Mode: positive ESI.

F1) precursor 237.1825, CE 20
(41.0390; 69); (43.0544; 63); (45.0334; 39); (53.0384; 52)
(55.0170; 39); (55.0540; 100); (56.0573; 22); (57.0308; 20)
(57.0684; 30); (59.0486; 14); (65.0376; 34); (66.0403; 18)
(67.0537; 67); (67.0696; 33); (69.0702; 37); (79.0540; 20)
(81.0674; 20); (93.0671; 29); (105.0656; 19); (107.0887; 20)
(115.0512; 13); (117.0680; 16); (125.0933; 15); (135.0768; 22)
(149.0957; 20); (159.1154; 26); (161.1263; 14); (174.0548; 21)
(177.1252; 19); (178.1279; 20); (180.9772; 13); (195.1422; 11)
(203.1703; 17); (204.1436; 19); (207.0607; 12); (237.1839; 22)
Ion formula C15H25O2+; adduct and structure open. Estimated probability 0.98. Retention time: 9.7 min.
Peak formulas, by exact mass: 41.0390: C3H5+; 43.0544: C3H7+; 45.0334: C2H5O+; 53.0384: C4H5+; 55.0170: C3H3O+; 55.0540: C4H7+; 59.0486: C3H7O+; 65.0376: C5H5+; 67.0537: C5H7+; 69.0702: C5H9+; 79.0540: C6H7+; 149.0957: C10H13O+ (C5H12O lost); 159.1154: C12H15+ (C3H10O2 lost); 177.1252: C12H17O+ (C3H8O lost); 237.1839: C15H25O2+ (precursor)

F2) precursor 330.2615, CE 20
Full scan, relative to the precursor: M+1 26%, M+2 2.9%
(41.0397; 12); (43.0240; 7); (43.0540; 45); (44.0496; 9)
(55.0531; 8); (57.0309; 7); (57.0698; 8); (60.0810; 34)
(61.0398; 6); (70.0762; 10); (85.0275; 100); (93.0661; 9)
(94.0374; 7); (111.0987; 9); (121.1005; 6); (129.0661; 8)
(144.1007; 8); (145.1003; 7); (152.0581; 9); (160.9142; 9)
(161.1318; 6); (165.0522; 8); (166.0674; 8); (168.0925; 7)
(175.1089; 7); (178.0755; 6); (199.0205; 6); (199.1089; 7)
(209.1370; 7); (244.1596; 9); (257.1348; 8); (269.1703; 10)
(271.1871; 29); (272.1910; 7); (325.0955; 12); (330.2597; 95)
acylcarnitine; CAR 11:0; C18H35NO4; [M+H]+. Branching and the place of the chain on the backbone are not determined. Retention time: 9.9 min.
Peak formulas, by exact mass: 43.0540: C3H7+; 44.0496: C2H6N+; 55.0531: C4H7+; 57.0698: C4H9+; 60.0810: C3H10N+; 85.0275: C4H5O2+; 121.1005: C9H13+; 144.1007: C7H14NO2+; 145.1003: C11H13+; 161.1318: C12H17+; 330.2597: C18H36NO4+ (precursor)

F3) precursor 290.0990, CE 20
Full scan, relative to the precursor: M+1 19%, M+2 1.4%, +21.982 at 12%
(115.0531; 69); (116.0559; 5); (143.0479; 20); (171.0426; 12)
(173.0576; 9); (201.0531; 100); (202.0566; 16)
Ion formula C15H16NO5+; adduct and structure open. Estimated probability 0.97. Retention time: 9.8 min.
Peak formulas, by exact mass: 115.0531: C9H7+; 143.0479: C10H7O+; 171.0426: C11H7O2+; 173.0576: C11H9O2+; 201.0531: C12H9O3+ (C3H7NO2 lost)

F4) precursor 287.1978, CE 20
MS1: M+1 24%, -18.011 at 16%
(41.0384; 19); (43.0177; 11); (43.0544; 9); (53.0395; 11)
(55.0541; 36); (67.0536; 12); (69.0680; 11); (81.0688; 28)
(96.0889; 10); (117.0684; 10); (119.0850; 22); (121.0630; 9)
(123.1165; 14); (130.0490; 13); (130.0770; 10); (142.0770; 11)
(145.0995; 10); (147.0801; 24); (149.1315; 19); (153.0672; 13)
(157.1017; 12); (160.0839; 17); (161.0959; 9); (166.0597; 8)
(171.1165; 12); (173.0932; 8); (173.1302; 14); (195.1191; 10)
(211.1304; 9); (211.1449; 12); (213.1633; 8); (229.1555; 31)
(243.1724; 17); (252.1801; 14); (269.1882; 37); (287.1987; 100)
Ion formula C19H27O2+; adduct and structure open. Estimated probability 0.91. Retention time: 9.7 min.
Peak formulas, by exact mass: 41.0384: C3H5+; 43.0177: C2H3O+; 43.0544: C3H7+; 55.0541: C4H7+; 67.0536: C5H7+; 81.0688: C6H9+; 117.0684: C9H9+; 119.0850: C9H11+; 121.0630: C8H9O+; 123.1165: C9H15+; 130.0770: C10H10+•; 142.0770: C11H10+•; 145.0995: C11H13+; 147.0801: C10H11O+; 149.1315: C11H17+; 171.1165: C13H15+; 243.1724: C17H23O+ (C2H4O lost); 269.1882: C19H25O+ (H2O lost); 287.1987: C19H27O2+ (precursor)
Possible structures for C19H26O2 [M+H]+ (probability): Methyldienolone, CC1(O)CCC2C3CCC4=CC(=O)CCC4=C3CCC21C: 13%; CC1CC2(C)C(O)CCC2C2CCc3cc(O)ccc3C12: 4%; other: 83%

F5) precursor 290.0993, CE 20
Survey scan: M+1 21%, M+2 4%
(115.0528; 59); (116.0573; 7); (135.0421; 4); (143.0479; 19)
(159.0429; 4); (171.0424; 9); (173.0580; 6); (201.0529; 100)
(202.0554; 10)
Ion formula C15H16NO5+; adduct and structure open. Estimated probability 0.97. Retention time: 9.8 min.
Peak formulas, by exact mass: 115.0528: C9H7+; 135.0421: C8H7O2+; 143.0479: C10H7O+; 159.0429: C10H7O2+; 171.0424: C11H7O2+; 173.0580: C11H9O2+; 201.0529: C12H9O3+ (C3H7NO2 lost)

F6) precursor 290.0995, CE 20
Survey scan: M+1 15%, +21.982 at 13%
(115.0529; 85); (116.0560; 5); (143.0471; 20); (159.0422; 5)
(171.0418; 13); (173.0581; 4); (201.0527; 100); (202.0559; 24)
Ion formula C15H16NO5+; adduct and structure open. Class: Carboxylic acids and derivatives. Estimated probability 0.97. Retention time: 9.8 min.
Peak formulas, by exact mass: 115.0529: C9H7+; 159.0422: C10H7O2+; 171.0418: C11H7O2+; 173.0581: C11H9O2+; 201.0527: C12H9O3+ (C3H7NO2 lost)

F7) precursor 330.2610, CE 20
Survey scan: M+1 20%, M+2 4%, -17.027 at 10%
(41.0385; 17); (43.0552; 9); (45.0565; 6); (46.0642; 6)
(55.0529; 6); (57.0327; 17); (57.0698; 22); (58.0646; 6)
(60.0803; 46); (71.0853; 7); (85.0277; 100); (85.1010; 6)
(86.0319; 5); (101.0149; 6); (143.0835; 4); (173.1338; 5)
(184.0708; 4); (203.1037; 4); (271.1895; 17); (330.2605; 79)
CAR 11:0, C18H35NO4, [M+H]+; acylcarnitine by its class-specific fragments. Retention time: 9.9 min.
Peak formulas, by exact mass: 41.0385: C3H5+; 46.0642: C2H8N+; 55.0529: C4H7+; 57.0327: C3H5O+; 57.0698: C4H9+; 58.0646: C3H8N+; 60.0803: C3H10N+; 71.0853: C5H11+; 85.0277: C4H5O2+; 85.1010: C6H13+; 143.0835: C11H11+; 330.2605: C18H36NO4+ (precursor)

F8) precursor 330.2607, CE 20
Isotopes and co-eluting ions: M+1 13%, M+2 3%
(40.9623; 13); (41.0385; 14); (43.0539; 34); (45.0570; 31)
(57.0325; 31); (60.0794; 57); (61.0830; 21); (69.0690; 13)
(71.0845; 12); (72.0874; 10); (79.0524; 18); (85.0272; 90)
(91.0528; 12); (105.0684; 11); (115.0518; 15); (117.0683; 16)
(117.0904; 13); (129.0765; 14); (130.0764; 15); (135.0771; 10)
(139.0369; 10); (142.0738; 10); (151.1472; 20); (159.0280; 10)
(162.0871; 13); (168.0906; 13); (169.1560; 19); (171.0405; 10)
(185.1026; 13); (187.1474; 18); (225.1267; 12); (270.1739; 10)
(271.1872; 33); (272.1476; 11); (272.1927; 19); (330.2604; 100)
Level 3: CAR 11:0 | C18H35NO4 | [M+H]+. Retention time: 9.8 min.
Peak formulas, by exact mass: 41.0385: C3H5+; 43.0539: C3H7+; 57.0325: C3H5O+; 60.0794: C3H10N+; 69.0690: C5H9+; 71.0845: C5H11+; 85.0272: C4H5O2+; 91.0528: C7H7+; 105.0684: C8H9+; 117.0683: C9H9+; 117.0904: C6H13O2+; 130.0764: C10H10+•; 151.1472: C11H19+; 330.2604: C18H36NO4+ (precursor)

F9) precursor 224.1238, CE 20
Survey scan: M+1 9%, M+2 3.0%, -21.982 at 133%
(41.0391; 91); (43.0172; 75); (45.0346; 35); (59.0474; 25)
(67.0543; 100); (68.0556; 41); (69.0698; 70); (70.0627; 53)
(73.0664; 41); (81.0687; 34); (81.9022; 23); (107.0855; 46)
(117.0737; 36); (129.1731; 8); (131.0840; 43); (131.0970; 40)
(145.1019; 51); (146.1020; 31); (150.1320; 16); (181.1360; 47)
Ion formula C10H19NNaO3+; adduct and structure open. This ion alone may not settle the call. Estimated probability 0.97. Retention time: 9.8 min.
Peak formulas, by exact mass: 41.0391: C3H5+; 43.0172: C2H3O+; 67.0543: C5H7+; 69.0698: C5H9+; 81.0687: C6H9+; 107.0855: C8H11+; 131.0840: C10H11+ (H8NNaO3 lost)

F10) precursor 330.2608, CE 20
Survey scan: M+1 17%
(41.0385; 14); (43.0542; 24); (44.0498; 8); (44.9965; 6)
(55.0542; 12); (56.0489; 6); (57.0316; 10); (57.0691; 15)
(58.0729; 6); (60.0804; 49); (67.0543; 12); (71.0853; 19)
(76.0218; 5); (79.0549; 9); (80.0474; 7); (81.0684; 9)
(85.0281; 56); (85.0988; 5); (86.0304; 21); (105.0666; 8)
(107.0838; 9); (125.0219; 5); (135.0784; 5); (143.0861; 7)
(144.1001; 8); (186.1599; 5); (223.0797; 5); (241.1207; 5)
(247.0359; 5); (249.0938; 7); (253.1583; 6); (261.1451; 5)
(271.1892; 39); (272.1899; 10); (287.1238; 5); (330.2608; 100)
Lipid: CAR 11:0 (C18H35NO4, [M+H]+). Retention time: 9.9 min.
Peak formulas, by exact mass: 41.0385: C3H5+; 43.0542: C3H7+; 44.0498: C2H6N+; 44.9965: CHO2+; 55.0542: C4H7+; 56.0489: C3H6N+; 57.0691: C4H9+; 60.0804: C3H10N+; 67.0543: C5H7+; 71.0853: C5H11+; 81.0684: C6H9+; 85.0281: C4H5O2+; 107.0838: C8H11+; 125.0219: C6H5O3+; 144.1001: C7H14NO2+; 271.1892: C15H27O4+ (C3H9N lost); 330.2608: C18H36NO4+ (precursor)

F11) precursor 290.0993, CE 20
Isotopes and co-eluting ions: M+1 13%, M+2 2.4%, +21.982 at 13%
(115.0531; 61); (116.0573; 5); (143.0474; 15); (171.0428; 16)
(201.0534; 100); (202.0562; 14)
Ion formula C15H16NO5+; adduct and structure open. Estimated probability 0.97. Retention time: 9.8 min.
Peak formulas, by exact mass: 115.0531: C9H7+; 143.0474: C10H7O+; 171.0428: C11H7O2+; 201.0534: C12H9O3+ (C3H7NO2 lost)

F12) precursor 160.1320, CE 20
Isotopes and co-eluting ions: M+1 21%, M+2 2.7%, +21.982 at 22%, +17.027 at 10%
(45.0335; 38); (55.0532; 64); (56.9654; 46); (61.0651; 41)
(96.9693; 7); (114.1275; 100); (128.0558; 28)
Ion formula C8H18NO2+; adduct and structure open. Estimated probability 0.99. Retention time: 9.8 min.
Peak formulas, by exact mass: 45.0335: C2H5O+; 55.0532: C4H7+; 61.0651: C3H9O+ (C5H9NO lost); 114.1275: C7H16N+ (CH2O2 lost)

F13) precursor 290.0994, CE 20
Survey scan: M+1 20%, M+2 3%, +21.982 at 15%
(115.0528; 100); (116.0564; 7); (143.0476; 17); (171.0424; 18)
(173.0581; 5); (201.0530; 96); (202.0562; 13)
Ion formula C15H16NO5+; adduct and structure open. Estimated probability 0.97. Retention time: 9.9 min.
Peak formulas, by exact mass: 115.0528: C9H7+; 143.0476: C10H7O+; 171.0424: C11H7O2+; 173.0581: C11H9O2+; 201.0530: C12H9O3+ (C3H7NO2 lost)

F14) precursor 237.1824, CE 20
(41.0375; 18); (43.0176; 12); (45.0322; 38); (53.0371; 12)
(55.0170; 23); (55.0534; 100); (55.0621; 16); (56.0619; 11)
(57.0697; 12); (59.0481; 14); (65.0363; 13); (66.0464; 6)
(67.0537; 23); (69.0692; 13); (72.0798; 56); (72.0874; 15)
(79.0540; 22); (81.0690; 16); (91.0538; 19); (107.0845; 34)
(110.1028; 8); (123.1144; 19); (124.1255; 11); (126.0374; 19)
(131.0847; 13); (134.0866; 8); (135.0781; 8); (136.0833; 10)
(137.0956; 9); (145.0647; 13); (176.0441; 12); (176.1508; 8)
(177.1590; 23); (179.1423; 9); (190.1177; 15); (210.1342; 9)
Ion formula C15H25O2+; adduct and structure open. Estimated probability 0.97. Retention time: 9.7 min.
Peak formulas, by exact mass: 41.0375: C3H5+; 43.0176: C2H3O+; 45.0322: C2H5O+; 55.0170: C3H3O+; 55.0534: C4H7+; 57.0697: C4H9+; 59.0481: C3H7O+; 67.0537: C5H7+; 69.0692: C5H9+; 79.0540: C6H7+; 81.0690: C6H9+; 91.0538: C7H7+; 107.0845: C8H11+; 137.0956: C9H13O+; 179.1423: C12H19O+ (C3H6O lost)

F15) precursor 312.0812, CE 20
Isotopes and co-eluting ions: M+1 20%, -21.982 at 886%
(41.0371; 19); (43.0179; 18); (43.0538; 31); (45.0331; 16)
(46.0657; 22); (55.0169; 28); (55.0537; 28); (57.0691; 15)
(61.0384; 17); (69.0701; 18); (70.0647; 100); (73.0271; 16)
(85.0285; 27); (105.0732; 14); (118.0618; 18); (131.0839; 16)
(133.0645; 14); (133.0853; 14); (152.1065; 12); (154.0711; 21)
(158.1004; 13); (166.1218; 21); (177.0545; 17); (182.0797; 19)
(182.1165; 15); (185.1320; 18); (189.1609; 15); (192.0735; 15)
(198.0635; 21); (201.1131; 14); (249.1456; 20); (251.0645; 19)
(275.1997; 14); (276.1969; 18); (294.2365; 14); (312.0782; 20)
Ion C15H15NNaO5+, likely [M+Na]+ of C15H15NO5; structure open. Class: Carboxylic acids and derivatives. This ion alone may not settle the call. Estimated probability 0.91. Retention time: 9.8 min.
Peak formulas, by exact mass: 43.0179: C2H3O+; 43.0538: C3H7+; 45.0331: C2H5O+; 46.0657: C2H8N+; 55.0169: C3H3O+; 55.0537: C4H7+; 57.0691: C4H9+; 69.0701: C5H9+; 70.0647: C4H8N+; 73.0271: C3H5O2+; 85.0285: C4H5O2+; 118.0618: C6H9NNa+; 131.0839: C10H11+; 133.0645: C9H9O+; 177.0545: C11H8NNa+•; 182.0797: C9H12NO3+; 198.0635: C11H11NaO2+•; 201.1131: C13H15NO+•

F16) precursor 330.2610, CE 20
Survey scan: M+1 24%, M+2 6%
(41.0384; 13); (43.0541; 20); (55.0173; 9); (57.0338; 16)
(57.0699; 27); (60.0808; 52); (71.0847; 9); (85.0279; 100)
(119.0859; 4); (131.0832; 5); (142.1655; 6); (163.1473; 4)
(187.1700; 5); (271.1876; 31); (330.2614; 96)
Lipid: CAR 11:0 (C18H35NO4, [M+H]+). Retention time: 9.9 min.
Peak formulas, by exact mass: 41.0384: C3H5+; 43.0541: C3H7+; 55.0173: C3H3O+; 57.0338: C3H5O+; 57.0699: C4H9+; 60.0808: C3H10N+; 71.0847: C5H11+; 85.0279: C4H5O2+; 163.1473: C12H19+; 271.1876: C15H27O4+ (C3H9N lost); 330.2614: C18H36NO4+ (precursor)

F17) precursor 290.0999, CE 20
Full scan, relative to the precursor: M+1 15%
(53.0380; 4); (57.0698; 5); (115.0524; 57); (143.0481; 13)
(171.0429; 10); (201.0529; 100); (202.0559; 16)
Ion formula C15H16NO5+; adduct and structure open. Estimated probability 0.97. Retention time: 9.8 min.
Peak formulas, by exact mass: 53.0380: C4H5+; 57.0698: C4H9+; 115.0524: C9H7+; 143.0481: C10H7O+; 171.0429: C11H7O2+; 201.0529: C12H9O3+ (C3H7NO2 lost)

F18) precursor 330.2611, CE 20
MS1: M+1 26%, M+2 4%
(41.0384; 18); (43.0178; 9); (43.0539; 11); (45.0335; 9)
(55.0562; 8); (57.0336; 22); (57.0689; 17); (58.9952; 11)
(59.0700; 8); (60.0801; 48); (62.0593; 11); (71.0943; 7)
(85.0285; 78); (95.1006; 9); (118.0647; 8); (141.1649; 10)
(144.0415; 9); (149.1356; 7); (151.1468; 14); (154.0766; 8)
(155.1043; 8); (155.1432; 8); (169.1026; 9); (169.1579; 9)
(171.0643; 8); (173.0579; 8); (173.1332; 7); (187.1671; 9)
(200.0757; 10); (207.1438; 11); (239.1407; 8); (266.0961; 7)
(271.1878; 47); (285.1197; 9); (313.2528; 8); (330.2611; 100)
CAR 11:0, C18H35NO4, [M+H]+; acylcarnitine by its class-specific fragments. Retention time: 9.9 min.
Peak formulas, by exact mass: 41.0384: C3H5+; 43.0178: C2H3O+; 43.0539: C3H7+; 45.0335: C2H5O+; 57.0336: C3H5O+; 57.0689: C4H9+; 60.0801: C3H10N+; 62.0593: C2H8NO+; 85.0285: C4H5O2+; 118.0647: C8H8N+; 151.1468: C11H19+; 169.1579: C11H21O+; 171.0643: C8H11O4+; 187.1671: C11H23O2+; 271.1878: C15H27O4+ (C3H9N lost); 330.2611: C18H36NO4+ (precursor)

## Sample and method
Organism: Homo sapiens
Acquired on: Bruker TIMS tof MS
Study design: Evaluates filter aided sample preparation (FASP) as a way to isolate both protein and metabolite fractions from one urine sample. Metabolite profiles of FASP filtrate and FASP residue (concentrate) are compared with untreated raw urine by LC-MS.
Material: urine
Extract: FASP residue (concentrate)
This injection: chromatography: Reversed phase; Bruker Intensity Solo 1.8 C18-2 (2.1 × 100 mm 1.8 μm 90 Å)
Data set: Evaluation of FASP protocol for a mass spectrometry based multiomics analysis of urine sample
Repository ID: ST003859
